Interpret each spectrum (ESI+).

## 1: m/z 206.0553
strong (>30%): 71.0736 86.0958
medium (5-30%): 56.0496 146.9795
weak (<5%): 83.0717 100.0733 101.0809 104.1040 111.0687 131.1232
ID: Ion formula C5H14NNaO4P+; adduct and structure open. This ion alone may not settle the call. Retention time: 8.2 min.
Peaks: 56.0496 C3H6N+ loss of C2H8NaO4P | 86.0958 C5H12N+ loss of H2NaO4P

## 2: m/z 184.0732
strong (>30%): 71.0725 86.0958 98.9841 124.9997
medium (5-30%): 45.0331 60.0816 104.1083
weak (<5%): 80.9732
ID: Ion formula C5H15NO4P+; adduct and structure open. Retention time: 8.3 min.
Peaks: 45.0331 C2H5O+ loss of C3H10NO3P | 60.0816 C3H10N+ loss of C2H5O4P | 80.9732 H2O3P+ loss of C5H13NO | 86.0958 C5H12N+ loss of H3PO4 | 98.9841 H4O4P+ loss of C5H11N | 104.1083 C5H14NO+ loss of HPO3 | 124.9997 C2H6O4P+ loss of C3H9N

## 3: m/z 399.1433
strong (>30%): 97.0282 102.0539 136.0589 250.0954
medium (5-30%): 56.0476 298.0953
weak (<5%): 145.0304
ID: Level 2: S-adenosyl-L-methionine | C15H22N6O5S | [M+H]+ | C[S+](CCC(N)C(=O)[O-])CC1OC(n2cnc3c(N)ncnc32)C(O)C1O. Belongs to 5-deoxyribonucleosides. Retention time: 8.4 min.
Peaks: 97.0282 C5H5O2+ | 102.0539 C4H8NO2+

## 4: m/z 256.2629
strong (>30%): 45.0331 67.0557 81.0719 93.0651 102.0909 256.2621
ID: Ion formula C16H34NO+; adduct and structure open. Retention time: 9.8 min.
Candidates for C16H33NO [M+H]+, with the chance of each: 0.27 Palmitamide, CCCCCCCCCCCCCCCC(N)=O | 0.04 3-amino-2,4-dibutyl-2,4-diethylcyclobutan-1-ol, CCCCC1(CC)C(N)C(CC)(CCCC)C1O | 0.04 2-hexan-2-yl-4,4,6-trimethyl-2-propyl-1,3-oxazinane, CCCCC(C)C1(CCC)NC(C)(C)CC(C)O1 | 0.65 other
Peaks: 45.0331 C2H5O+ | 102.0909 C5H12NO+ loss of C11H22 | 256.2621 precursor

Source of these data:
Organism: Homo sapiens
Acquired on: ABI Sciex 6600 TripleTOF
Run details: strain: PLC/PRF/5 (PLC) hepatocellular carcinoma cell line; material: Cultured cells; genotype: wild type; chromatography: HILIC; ACQUITY UPLC BEH Amide (100 x 2.1mm,1.7um)
Project: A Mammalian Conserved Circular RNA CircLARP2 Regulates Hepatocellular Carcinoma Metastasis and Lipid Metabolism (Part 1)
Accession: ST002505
